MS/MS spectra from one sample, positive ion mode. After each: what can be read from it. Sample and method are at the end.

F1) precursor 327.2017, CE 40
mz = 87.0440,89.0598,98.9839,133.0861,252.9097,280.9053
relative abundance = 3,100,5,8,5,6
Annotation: heptaethylene glycol, OCCOCCOCCOCCOCCOCCOCCO; C14H30O8, [M+H]+. No standard was run. (p = 0.97).
Peak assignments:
  89.0598 = C4H9O2+
  133.0861 = C6H13O3+ (loss of C8H18O5)
Chance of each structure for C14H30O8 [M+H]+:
  heptaethylene glycol, OCCOCCOCCOCCOCCOCCOCCO 0.97
  other 0.03

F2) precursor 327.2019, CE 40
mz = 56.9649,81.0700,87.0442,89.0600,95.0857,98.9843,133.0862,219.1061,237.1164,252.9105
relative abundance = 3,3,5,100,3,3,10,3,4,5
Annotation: heptaethylene glycol, OCCOCCOCCOCCOCCOCCOCCO; C14H30O8, [M+H]+. No standard was run. (p = 0.94).
Peak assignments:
  87.0442 = C4H7O2+
  89.0600 = C4H9O2+
  133.0862 = C6H13O3+ (loss of C8H18O5)
Chance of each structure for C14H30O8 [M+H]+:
  heptaethylene glycol, OCCOCCOCCOCCOCCOCCOCCO 0.94
  other 0.06

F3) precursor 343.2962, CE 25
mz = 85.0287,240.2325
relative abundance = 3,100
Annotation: Composition C19H39N2O3+; not identified further. Likely class: Carboxylic acids and derivatives. (p = 1.00).
Peak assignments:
  240.2325 = C15H30NO+ (loss of C4H9NO2)

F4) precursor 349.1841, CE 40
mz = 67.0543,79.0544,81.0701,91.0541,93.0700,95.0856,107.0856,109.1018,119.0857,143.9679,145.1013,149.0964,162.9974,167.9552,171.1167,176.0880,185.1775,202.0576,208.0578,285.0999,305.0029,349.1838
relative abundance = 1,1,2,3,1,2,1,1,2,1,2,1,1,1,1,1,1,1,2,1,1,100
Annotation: heptaethylene glycol, OCCOCCOCCOCCOCCOCCOCCO; C14H30O8, [M+Na]+. No standard was run. Likely class: Organooxygen compounds. Another ion of the same compound would help confirm this. (p = 0.92).
Peak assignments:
  67.0543 = C5H7+
  79.0544 = C6H7+
  81.0701 = C6H9+
  91.0541 = C7H7+
  93.0700 = C7H9+
  95.0856 = C7H11+
  107.0856 = C8H11+
  109.1018 = C8H13+
  119.0857 = C9H11+
  145.1013 = C11H13+
  149.0964 = C10H13O+
  171.1167 = C13H15+ (loss of CH15NaO8)
  349.1838 = precursor

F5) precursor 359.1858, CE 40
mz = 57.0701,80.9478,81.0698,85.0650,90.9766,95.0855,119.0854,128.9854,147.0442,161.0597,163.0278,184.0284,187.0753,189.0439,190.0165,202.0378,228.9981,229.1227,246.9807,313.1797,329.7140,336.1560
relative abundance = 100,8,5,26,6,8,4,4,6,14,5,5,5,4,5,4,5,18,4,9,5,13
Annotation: Composition C21H27O5+; not identified further. (p = 0.99).
Peak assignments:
  57.0701 = C4H9+
  81.0698 = C6H9+
  85.0650 = C5H9O+
  95.0855 = C7H11+
  119.0854 = C9H11+
  147.0442 = C9H7O2+
  161.0597 = C10H9O2+ (loss of C11H18O3)
  187.0753 = C12H11O2+ (loss of C9H16O3)
  229.1227 = C15H17O2+ (loss of C6H10O3)
  313.1797 = C20H25O3+ (loss of CH2O2)

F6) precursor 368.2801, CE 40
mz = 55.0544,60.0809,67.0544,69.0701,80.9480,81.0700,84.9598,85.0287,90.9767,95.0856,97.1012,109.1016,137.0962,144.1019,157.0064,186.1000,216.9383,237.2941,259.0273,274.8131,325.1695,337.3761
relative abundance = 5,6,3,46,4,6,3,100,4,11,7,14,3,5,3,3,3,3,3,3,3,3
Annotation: Composition C21H38NO4+; not identified further. (p = 1.00).
Peak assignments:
  55.0544 = C4H7+
  60.0809 = C3H10N+
  69.0701 = C5H9+
  81.0700 = C6H9+
  85.0287 = C4H5O2+
  95.0856 = C7H11+
  97.1012 = C7H13+
  109.1016 = C8H13+
  144.1019 = C7H14NO2+

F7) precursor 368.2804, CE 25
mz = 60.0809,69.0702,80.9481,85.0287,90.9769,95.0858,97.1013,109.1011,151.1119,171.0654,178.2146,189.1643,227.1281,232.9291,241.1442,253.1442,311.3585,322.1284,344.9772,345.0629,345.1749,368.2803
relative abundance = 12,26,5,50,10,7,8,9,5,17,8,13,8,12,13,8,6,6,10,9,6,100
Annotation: Composition C21H38NO4+; not identified further. Likely class: Fatty Acyls. (p = 0.94).
Peak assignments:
  60.0809 = C3H10N+
  69.0702 = C5H9+
  85.0287 = C4H5O2+
  95.0858 = C7H11+
  97.1013 = C7H13+
  109.1011 = C8H13+
  151.1119 = C10H15O+
  171.0654 = C8H11O4+ (loss of C13H27N)
  189.1643 = C14H21+ (loss of C7H17NO4)
  227.1281 = C12H19O4+ (loss of C9H19N)
  241.1442 = C13H21O4+ (loss of C8H17N)
  253.1442 = C14H21O4+ (loss of C7H17N)
  368.2803 = precursor

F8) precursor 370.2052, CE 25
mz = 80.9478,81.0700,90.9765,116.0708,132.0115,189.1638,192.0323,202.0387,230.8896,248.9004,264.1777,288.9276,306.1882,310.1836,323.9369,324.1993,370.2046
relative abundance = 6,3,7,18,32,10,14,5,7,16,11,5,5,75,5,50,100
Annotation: Ion C19H32NO4S+, likely [M+H]+ of C19H31NO4S; structure open. (p = 0.80).
Peak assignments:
  81.0700 = C6H9+
  116.0708 = C5H10NO2+
  132.0115 = C4H6NO2S+
  189.1638 = C14H21+ (loss of C5H11NO4S)
  192.0323 = C6H10NO4S+ (loss of C13H22)
  264.1777 = C16H26NS+ (loss of C3H6O4)
  306.1882 = C18H28NOS+ (loss of CH2O2 + H2O)
  310.1836 = C17H28NO2S+ (loss of C2H4O2)
  324.1993 = C18H30NO2S+ (loss of CH2O2)
  370.2046 = precursor

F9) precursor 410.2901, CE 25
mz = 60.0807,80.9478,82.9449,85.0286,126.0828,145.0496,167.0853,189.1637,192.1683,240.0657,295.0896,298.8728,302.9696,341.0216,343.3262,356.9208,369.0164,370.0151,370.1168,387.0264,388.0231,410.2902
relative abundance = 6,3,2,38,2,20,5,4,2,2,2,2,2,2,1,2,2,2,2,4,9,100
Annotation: Level 3: CAR 16:3;O | C23H39NO5 | [M+H]+. The places of the oxygens and of any double bond are not determined.
Peak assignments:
  60.0807 = C3H10N+
  85.0286 = C4H5O2+
  145.0496 = C6H9O4+
  167.0853 = C13H11+
  189.1637 = C14H21+
  410.2902 = precursor

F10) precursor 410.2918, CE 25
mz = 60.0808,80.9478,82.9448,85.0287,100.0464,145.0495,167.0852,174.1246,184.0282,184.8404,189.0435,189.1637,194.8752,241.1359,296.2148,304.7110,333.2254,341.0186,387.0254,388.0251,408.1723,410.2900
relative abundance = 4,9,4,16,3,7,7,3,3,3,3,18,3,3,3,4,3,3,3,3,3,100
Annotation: [M+H]+ of CAR 16:3;O, C23H39NO5 (rule-based lipid annotation). Only the carbons, unsaturation and extra oxygens of the chain are known.
Peak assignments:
  60.0808 = C3H10N+
  85.0287 = C4H5O2+
  145.0495 = C6H9O4+
  167.0852 = C13H11+
  189.1637 = C14H21+
  296.2148 = C21H28O+•
  410.2900 = precursor

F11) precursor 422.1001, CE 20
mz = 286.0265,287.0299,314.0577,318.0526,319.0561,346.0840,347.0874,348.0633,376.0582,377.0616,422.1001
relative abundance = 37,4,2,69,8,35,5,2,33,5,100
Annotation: [M+H]+, C20H20ClNO7, CCOC(=O)c1c(COCC(=O)O)nc(C)c(C(=O)OC)c1-c1ccccc1Cl, O-Des[2-aminoethyl]-O-carboxymethyl dehydroamlodipine [level 2]. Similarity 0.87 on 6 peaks.
Peak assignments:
  286.0265 = C15H9ClNO3+ (loss of C5H12O4)
  314.0577 = C17H13ClNO3+ (loss of C3H8O4)
  318.0526 = C16H13ClNO4+ (loss of C4H8O3)
  346.0840 = C18H17ClNO4+ (loss of C2H4O3)
  348.0633 = C17H15ClNO5+ (loss of C3H6O2)
  376.0582 = C18H15ClNO6+ (loss of C2H6O)
  422.1001 = precursor

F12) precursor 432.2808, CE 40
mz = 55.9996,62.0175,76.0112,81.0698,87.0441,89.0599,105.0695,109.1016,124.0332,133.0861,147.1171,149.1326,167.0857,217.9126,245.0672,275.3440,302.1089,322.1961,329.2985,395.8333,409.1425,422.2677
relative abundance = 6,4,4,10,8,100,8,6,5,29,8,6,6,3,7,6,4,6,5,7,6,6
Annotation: Composition C18H42NO10+; not identified further. (p = 0.94).
Peak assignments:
  81.0698 = C6H9+
  87.0441 = C4H7O2+
  89.0599 = C4H9O2+
  105.0695 = C8H9+
  109.1016 = C8H13+
  133.0861 = C6H13O3+
  147.1171 = C11H15+
  149.1326 = C11H17+
  167.0857 = C13H11+

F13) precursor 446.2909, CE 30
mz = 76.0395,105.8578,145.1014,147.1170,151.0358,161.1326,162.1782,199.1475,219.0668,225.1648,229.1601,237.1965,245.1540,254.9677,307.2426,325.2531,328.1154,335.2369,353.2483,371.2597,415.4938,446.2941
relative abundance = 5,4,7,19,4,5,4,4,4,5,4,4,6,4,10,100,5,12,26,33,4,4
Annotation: Composition C26H40NO5+; not identified further. (p = 1.00).
Peak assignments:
  76.0395 = C2H6NO2+
  145.1014 = C11H13+
  147.1170 = C11H15+
  161.1326 = C12H17+
  199.1475 = C15H19+
  225.1648 = C17H21+
  245.1540 = C16H21O2+
  307.2426 = C23H31+ (loss of C3H9NO5)
  325.2531 = C23H33O+ (loss of C3H7NO4)
  335.2369 = C24H31O+ (loss of C2H9NO4)
  353.2483 = C24H33O2+ (loss of C2H7NO3)
  371.2597 = C24H35O3+ (loss of C2H5NO2)
  446.2941 = precursor

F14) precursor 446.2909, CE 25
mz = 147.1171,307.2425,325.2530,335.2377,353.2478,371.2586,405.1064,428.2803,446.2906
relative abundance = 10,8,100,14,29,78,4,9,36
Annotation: Composition C26H40NO5+; not identified further. (p = 1.00).
Peak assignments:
  147.1171 = C11H15+
  307.2425 = C23H31+ (loss of C3H9NO5)
  325.2530 = C23H33O+ (loss of C3H7NO4)
  335.2377 = C24H31O+ (loss of C2H9NO4)
  353.2478 = C24H33O2+ (loss of C2H7NO3)
  371.2586 = C24H35O3+ (loss of C2H5NO2)
  428.2803 = C26H38NO4+ (loss of H2O)
  446.2906 = precursor

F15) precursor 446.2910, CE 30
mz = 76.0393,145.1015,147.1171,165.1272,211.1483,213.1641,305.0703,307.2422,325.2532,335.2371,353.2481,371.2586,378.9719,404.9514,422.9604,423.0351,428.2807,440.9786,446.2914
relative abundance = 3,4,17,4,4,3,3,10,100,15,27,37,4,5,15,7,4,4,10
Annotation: Composition C26H40NO5+; not identified further. (p = 1.00).
Peak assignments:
  147.1171 = C11H15+
  211.1483 = C16H19+
  307.2422 = C23H31+ (loss of C3H9NO5)
  325.2532 = C23H33O+ (loss of C3H7NO4)
  335.2371 = C24H31O+ (loss of C2H9NO4)
  353.2481 = C24H33O2+ (loss of C2H7NO3)
  371.2586 = C24H35O3+ (loss of C2H5NO2)
  428.2807 = C26H38NO4+ (loss of H2O)
  446.2914 = precursor

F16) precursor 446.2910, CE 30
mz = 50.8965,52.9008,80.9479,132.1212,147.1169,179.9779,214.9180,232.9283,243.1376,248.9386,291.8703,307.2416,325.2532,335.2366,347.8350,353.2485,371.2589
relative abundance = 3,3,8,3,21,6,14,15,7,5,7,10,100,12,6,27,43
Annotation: Composition C26H40NO5+; not identified further. Likely class: Steroids and steroid derivatives. (p = 1.00).
Peak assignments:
  147.1169 = C11H15+
  243.1376 = C16H19O2+
  307.2416 = C23H31+ (loss of C3H9NO5)
  325.2532 = C23H33O+ (loss of C3H7NO4)
  335.2366 = C24H31O+ (loss of C2H9NO4)
  353.2485 = C24H33O2+ (loss of C2H7NO3)
  371.2589 = C24H35O3+ (loss of C2H5NO2)

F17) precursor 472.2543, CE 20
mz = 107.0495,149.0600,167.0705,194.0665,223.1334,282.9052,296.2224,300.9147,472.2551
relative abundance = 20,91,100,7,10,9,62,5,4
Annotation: Composition C23H38NO9+; not identified further. (p = 0.91).
Peak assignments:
  107.0495 = C7H7O+
  149.0600 = C9H9O2+
  167.0705 = C9H11O3+
  194.0665 = C6H12NO6+
  223.1334 = C13H19O3+
  296.2224 = C17H30NO3+ (loss of C6H8O6)
  472.2551 = precursor

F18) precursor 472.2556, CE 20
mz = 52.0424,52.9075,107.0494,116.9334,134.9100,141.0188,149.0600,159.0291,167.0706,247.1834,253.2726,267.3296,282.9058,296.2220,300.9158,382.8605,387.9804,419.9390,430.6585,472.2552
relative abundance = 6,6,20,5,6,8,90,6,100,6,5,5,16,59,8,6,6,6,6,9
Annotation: Composition C23H38NO9+; not identified further. (p = 0.91).
Peak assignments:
  107.0494 = C7H7O+
  141.0188 = C6H5O4+
  149.0600 = C9H9O2+
  159.0291 = C6H7O5+
  167.0706 = C9H11O3+
  296.2220 = C17H30NO3+ (loss of C6H8O6)
  472.2552 = precursor

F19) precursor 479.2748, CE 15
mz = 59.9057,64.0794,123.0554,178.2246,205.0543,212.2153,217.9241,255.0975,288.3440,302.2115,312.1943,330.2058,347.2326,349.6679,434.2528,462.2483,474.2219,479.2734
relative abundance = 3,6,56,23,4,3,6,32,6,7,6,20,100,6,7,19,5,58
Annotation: Composition C25H39N2O7+; not identified further. (p = 0.94).
Peak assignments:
  123.0554 = C6H7N2O+
  255.0975 = C11H15N2O5+
  302.2115 = C19H28NO2+ (loss of C6H11NO5)
  347.2326 = C20H31N2O3+ (loss of C5H8O4)
  462.2483 = C25H36NO7+ (loss of NH3)
  479.2734 = precursor

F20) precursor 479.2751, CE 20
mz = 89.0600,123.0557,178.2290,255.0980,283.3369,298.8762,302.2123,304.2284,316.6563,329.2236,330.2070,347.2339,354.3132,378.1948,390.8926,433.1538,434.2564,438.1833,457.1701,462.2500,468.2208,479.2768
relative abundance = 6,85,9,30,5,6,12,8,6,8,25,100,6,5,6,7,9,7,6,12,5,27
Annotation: Composition C25H39N2O7+; not identified further. (p = 0.94).
Peak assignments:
  123.0557 = C6H7N2O+
  255.0980 = C11H15N2O5+
  302.2123 = C19H28NO2+ (loss of C6H11NO5)
  304.2284 = C19H30NO2+ (loss of C6H9NO5)
  329.2236 = C20H29N2O2+ (loss of C5H10O5)
  330.2070 = C20H28NO3+ (loss of C5H11NO4)
  347.2339 = C20H31N2O3+ (loss of C5H8O4)
  462.2500 = C25H36NO7+ (loss of NH3)
  479.2768 = precursor

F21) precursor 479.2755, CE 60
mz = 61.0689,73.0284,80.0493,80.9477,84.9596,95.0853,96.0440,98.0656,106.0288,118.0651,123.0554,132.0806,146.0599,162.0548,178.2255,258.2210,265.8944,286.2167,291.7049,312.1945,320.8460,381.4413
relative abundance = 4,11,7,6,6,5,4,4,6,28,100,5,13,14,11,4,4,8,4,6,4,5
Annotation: Composition C25H39N2O7+; not identified further. (p = 0.91).
Peak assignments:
  73.0284 = C3H5O2+
  80.0493 = C5H6N+
  95.0853 = C7H11+
  96.0440 = C5H6NO+
  106.0288 = C6H4NO+
  118.0651 = C8H8N+
  123.0554 = C6H7N2O+
  132.0806 = C9H10N+
  146.0599 = C9H8NO+
  162.0548 = C9H8NO2+
  286.2167 = C19H28NO+ (loss of C6H11NO6)

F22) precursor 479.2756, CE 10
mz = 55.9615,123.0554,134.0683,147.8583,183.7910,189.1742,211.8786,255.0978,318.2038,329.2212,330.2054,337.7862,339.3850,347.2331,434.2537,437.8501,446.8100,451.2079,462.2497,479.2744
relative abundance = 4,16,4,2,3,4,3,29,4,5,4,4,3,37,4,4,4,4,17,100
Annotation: Composition C25H39N2O7+; not identified further. (p = 0.94).
Peak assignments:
  123.0554 = C6H7N2O+
  255.0978 = C11H15N2O5+
  347.2331 = C20H31N2O3+ (loss of C5H8O4)
  434.2537 = C24H36NO6+ (loss of CH3NO)
  462.2497 = C25H36NO7+ (loss of NH3)
  479.2744 = precursor

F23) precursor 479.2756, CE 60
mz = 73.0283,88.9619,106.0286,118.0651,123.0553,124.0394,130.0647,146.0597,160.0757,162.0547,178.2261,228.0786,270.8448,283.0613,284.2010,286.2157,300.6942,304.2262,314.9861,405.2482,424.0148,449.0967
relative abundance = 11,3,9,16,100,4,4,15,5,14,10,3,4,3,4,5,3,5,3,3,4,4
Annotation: Composition C25H39N2O7+; not identified further. (p = 0.91).
Peak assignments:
  73.0283 = C3H5O2+
  106.0286 = C6H4NO+
  118.0651 = C8H8N+
  123.0553 = C6H7N2O+
  124.0394 = C6H6NO2+
  146.0597 = C9H8NO+
  160.0757 = C10H10NO+
  162.0547 = C9H8NO2+

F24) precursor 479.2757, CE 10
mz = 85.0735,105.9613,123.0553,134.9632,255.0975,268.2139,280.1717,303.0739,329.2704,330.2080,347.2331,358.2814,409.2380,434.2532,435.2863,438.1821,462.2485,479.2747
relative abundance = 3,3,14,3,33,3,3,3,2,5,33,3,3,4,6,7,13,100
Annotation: Composition C25H39N2O7+; not identified further. (p = 0.94).
Peak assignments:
  123.0553 = C6H7N2O+
  255.0975 = C11H15N2O5+
  347.2331 = C20H31N2O3+ (loss of C5H8O4)
  434.2532 = C24H36NO6+ (loss of CH3NO)
  435.2863 = C24H39N2O5+ (loss of CO2)
  462.2485 = C25H36NO7+ (loss of NH3)
  479.2747 = precursor

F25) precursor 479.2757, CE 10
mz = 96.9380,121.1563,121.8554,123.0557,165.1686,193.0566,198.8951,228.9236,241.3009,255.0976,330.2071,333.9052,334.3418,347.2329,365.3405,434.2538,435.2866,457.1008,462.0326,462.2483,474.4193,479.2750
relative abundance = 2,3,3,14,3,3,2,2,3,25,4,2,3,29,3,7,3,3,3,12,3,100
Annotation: Composition C25H39N2O7+; not identified further. (p = 0.94).
Peak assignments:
  123.0557 = C6H7N2O+
  255.0976 = C11H15N2O5+
  330.2071 = C20H28NO3+ (loss of C5H11NO4)
  347.2329 = C20H31N2O3+ (loss of C5H8O4)
  434.2538 = C24H36NO6+ (loss of CH3NO)
  435.2866 = C24H39N2O5+ (loss of CO2)
  462.2483 = C25H36NO7+ (loss of NH3)
  479.2750 = precursor

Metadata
Organism listed for the study: Homo sapiens
Study: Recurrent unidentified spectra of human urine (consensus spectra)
